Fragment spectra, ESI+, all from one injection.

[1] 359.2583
m/z 79.055:85 [C6H7+] 81.070:103 [C6H9+] 85.065:48 91.054:92 [C7H7+] 93.070:353 [C7H9+] 95.086:142 [C7H11+] 105.070:139 [C8H9+] 107.086:999 [C8H11+] 109.101:54 [C8H13+] 111.081:109 119.085:89 [C9H11+] 121.101:136 [C9H13+] 131.086:105 [C10H11+] 133.101:188 [C10H13+] 143.086:102 [C11H11+] 145.101:151 [C11H13+] 147.117:65 [C11H15+] 149.096:110 157.102:57 [C12H13+] 159.117:358 [C12H15+] 161.096:45 [C11H13O+ loss of C12H22O2] 161.133:138 [C12H17+ loss of C11H18O3] 171.117:44 [C13H15+ loss of C10H20O3] 183.117:43 [C14H15+ loss of C9H20O3] 185.133:96 [C14H17+ loss of C9H18O3] 187.148:101 [C14H19+ loss of C9H16O3] 197.133:45 [C15H17+ loss of C8H18O3] 199.148:45 [C15H19+ loss of C8H16O3] 201.164:70 229.159:40 323.237:60 [C23H31O+ loss of 2 H2O] 341.247:61 [C23H33O2+ loss of H2O]
Call: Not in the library, but it fragments like Bufalin (CC12CCC(O)CC1CCC1C2CCC2(C)C(c3ccc(=O)oc3)CCC12O) offset by -27.9949 = -CO. Formula C23H34O3, [M+H]+. The formula is firmer than the structure. Eluted at 643 s.

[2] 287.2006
m/z 81.070:75 [C6H9+] 93.070:68 [C7H9+ loss of C12H18O2] 95.086:111 [C7H11+ loss of C12H16O2] 99.008:50 107.086:74 [C8H11+ loss of C11H16O2] 123.081:110 [C8H11O+ loss of C11H16O] 123.118:54 [C9H15+ loss of C10H12O2] 135.080:67 [C9H11O+ loss of C10H16O] 135.117:70 [C10H15+ loss of C9H12O2] 137.096:55 [C9H13O+ loss of C10H14O] 147.118:54 [C11H15+ loss of C8H12O2] 163.112:64 [C11H15O+ loss of C8H12O] 163.148:47 [C12H19+ loss of C7H8O2] 181.122:93 [C11H17O2+ loss of C8H10] 191.143:331 [C13H19O+ loss of C6H8O] 205.996:50 213.164:74 [C16H21+ loss of C3H6O2] 227.178:69 269.190:72 [C19H25O+ loss of H2O] 287.201:999 [precursor]
Call: Composition C19H27O2+; not identified further. Estimated probability 0.95. Eluted at 649 s.
Structure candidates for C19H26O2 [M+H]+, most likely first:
  0.17 CC12CCCC1C1C(=O)CC3=CC(=O)CCC3(C)C1CC2
  0.83 none of these

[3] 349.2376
m/z 79.054:43 [C6H7+] 93.070:40 [C7H9+] 107.086:78 [C8H11+] 125.096:49 [C8H13O+] 135.117:164 [C10H15+] 149.096:57 [C10H13O+] 153.128:127 [C10H17O+ loss of C11H16O3] 163.076:227 [C10H11O2+ loss of C11H22O2] 163.112:71 [C11H15O+ loss of C10H18O3] 165.091:41 [C10H13O2+ loss of C11H20O2] 175.112:79 [C12H15O+ loss of C9H18O3] 191.107:92 [C12H15O2+ loss of C9H18O2] 203.128:59 [C10H19O4+ loss of C11H14] 231.159:223 [C12H23O4+ loss of C9H10] 261.185:999 [C17H25O2+ loss of C4H8O2] 289.217:47 [C19H29O2+ loss of C2H4O2] 317.211:534 [C20H29O3+ loss of CH4O] 349.238:156 [precursor]
Call: C21H33O4+; most likely C21H32O4 as [M+H]+. No structure assigned. Estimated probability 0.90. Eluted at 652 s.

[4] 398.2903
m/z 85.101:117 [C6H13+] 117.055:999 [C5H9O3+] 121.065:72 [C8H9O+] 133.065:56 [C9H9O+] 135.081:45 [C9H11O+] 149.096:128 [C10H13O+] 153.091:54 [C9H13O2+] 165.091:59 [C10H13O2+] 177.091:121 [C11H13O2+] 255.123:354 [C13H19O5+ loss of C9H21N] 261.185:215 317.211:67 [C20H29O3+ loss of C2H11NO2] 349.238:115 [C21H33O4+ loss of CH7NO]
Call: C22H40NO5+; most likely C22H36O5 as [M+NH4]+. No structure assigned. Estimated probability 0.97. Eluted at 651 s.

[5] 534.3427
m/z 95.085:62 [C7H11+] 107.086:110 [C8H11+] 109.101:55 [C8H13+] 121.101:90 [C9H13+] 133.101:50 [C10H13+] 137.096:69 [C9H13O+] 145.101:53 [C11H13+] 149.096:368 [C10H13O+] 153.091:108 [C9H13O2+] 159.117:53 [C12H15+] 161.133:80 [C12H17+] 165.091:56 [C10H13O2+] 175.112:86 [C12H15O+] 179.143:57 [C12H19O+] 187.148:90 [C14H19+] 189.127:75 [C13H17O+] 191.107:224 [C12H15O2+] 199.148:85 [C15H19+] 201.164:268 [C15H21+] 203.179:49 [C15H23+] 207.138:142 [C13H19O2+] 215.143:136 [C15H19O+] 219.102:171 [C13H15O3+] 229.159:648 [C16H21O+] 231.175:96 [C16H23O+] 233.118:93 [C14H17O3+] 237.112:114 [C13H17O4+] 247.169:483 [C16H23O2+] 249.184:70 [C16H25O2+] 257.154:274 [C17H21O2+] 275.164:999 [C17H23O3+] 293.175:679 [C17H25O4+] 309.170:100 [C17H25O5+] 311.185:130 [C17H27O5+] 471.311:265 [C29H43O5+ loss of CH5NO2] 517.316:781 [C30H45O7+ loss of NH3]
Call: C30H48NO7+; most likely C30H44O7 as [M+NH4]+. No structure assigned. Estimated probability 0.99. Eluted at 650 s.

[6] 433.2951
m/z 79.055:46 [C6H7+] 81.070:80 [C6H9+] 83.049:220 [C5H7O+] 93.070:54 [C7H9+] 95.086:95 [C7H11+] 97.065:129 [C6H9O+] 107.086:73 [C8H11+] 109.101:54 [C8H13+] 119.086:77 [C9H11+] 121.101:68 [C9H13+] 125.060:174 [C7H9O2+] 133.101:63 [C10H13+] 135.117:92 [C10H15+] 143.070:999 [C7H11O3+] 145.101:44 [C11H13+] 147.117:45 [C11H15+] 159.117:54 [C12H15+] 161.133:45 [C12H17+] 175.148:75 [C13H19+] 199.148:42 [C15H19+] 433.296:63 [precursor]
Call: Composition C26H41O5+; not identified further. Estimated probability 1.00. Eluted at 642 s.

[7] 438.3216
m/z 81.070:103 [C6H9+] 85.065:83 [C5H9O+] 85.101:326 [C6H13+] 89.060:999 93.070:80 [C7H9+] 95.086:80 [C7H11+] 97.101:74 [C7H13+] 107.086:92 [C8H11+] 109.101:201 [C8H13+] 117.070:50 [C9H9+] 119.085:71 [C9H11+] 121.101:84 [C9H13+] 123.117:73 [C9H15+] 125.097:160 [C8H13O+] 127.112:52 [C8H15O+] 129.090:71 [C7H13O2+] 133.086:723 135.117:57 [C10H15+] 143.107:105 [C8H15O2+] 149.023:157 [C8H5O3+] 151.097:56 [C6H15O4+] 153.091:105 [C9H13O2+] 157.123:72 [C9H17O2+] 159.117:88 [C12H15+] 173.096:57 [C12H13O+] 173.133:53 [C13H17+] 177.113:77 195.121:67 209.154:83 [C13H21O2+] 221.117:78 [C13H17O3+] 239.149:435 315.120:61 337.201:82 [C19H29O5+ loss of C6H15N] 403.243:61 421.353:368 438.323:70 [precursor]
Call: Composition C25H44NO5+; not identified further. Estimated probability 0.91. Eluted at 644 s.

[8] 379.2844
m/z 81.070:105 [C6H9+] 93.070:125 [C7H9+] 95.086:88 [C7H11+] 101.096:49 [C6H13O+] 105.070:43 [C8H9+] 107.086:152 [C8H11+] 109.101:50 [C8H13+] 119.085:54 [C9H11+] 121.101:77 [C9H13+] 135.081:102 [C9H11O+] 135.116:54 [C10H15+] 147.117:47 [C11H15+] 149.132:40 [C11H17+] 165.092:54 [C10H13O2+] 165.127:73 [C11H17O+] 177.128:187 [C12H17O+] 179.143:43 [C12H19O+] 181.159:54 [C12H21O+ loss of C11H18O3] 183.138:49 [C11H19O2+ loss of C12H20O2] 191.143:41 [C13H19O+ loss of C10H20O3] 209.154:131 [C13H21O2+ loss of C10H18O2] 291.195:46 [C18H27O3+ loss of C5H12O] 347.259:999 [C22H35O3+ loss of CH4O] 379.284:137 [precursor]
Call: Composition C23H39O4+; not identified further. Estimated probability 0.99. Eluted at 648 s.

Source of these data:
Source given for the study: Ocean Environmental Samples
Acquired on: Q Exactive
Study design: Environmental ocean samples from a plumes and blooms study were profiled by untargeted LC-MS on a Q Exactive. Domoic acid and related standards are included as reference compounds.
Method: Q Exactive LC-MS
Project: 220420 PlumesBlooms EnvMetabOrbi
MassIVE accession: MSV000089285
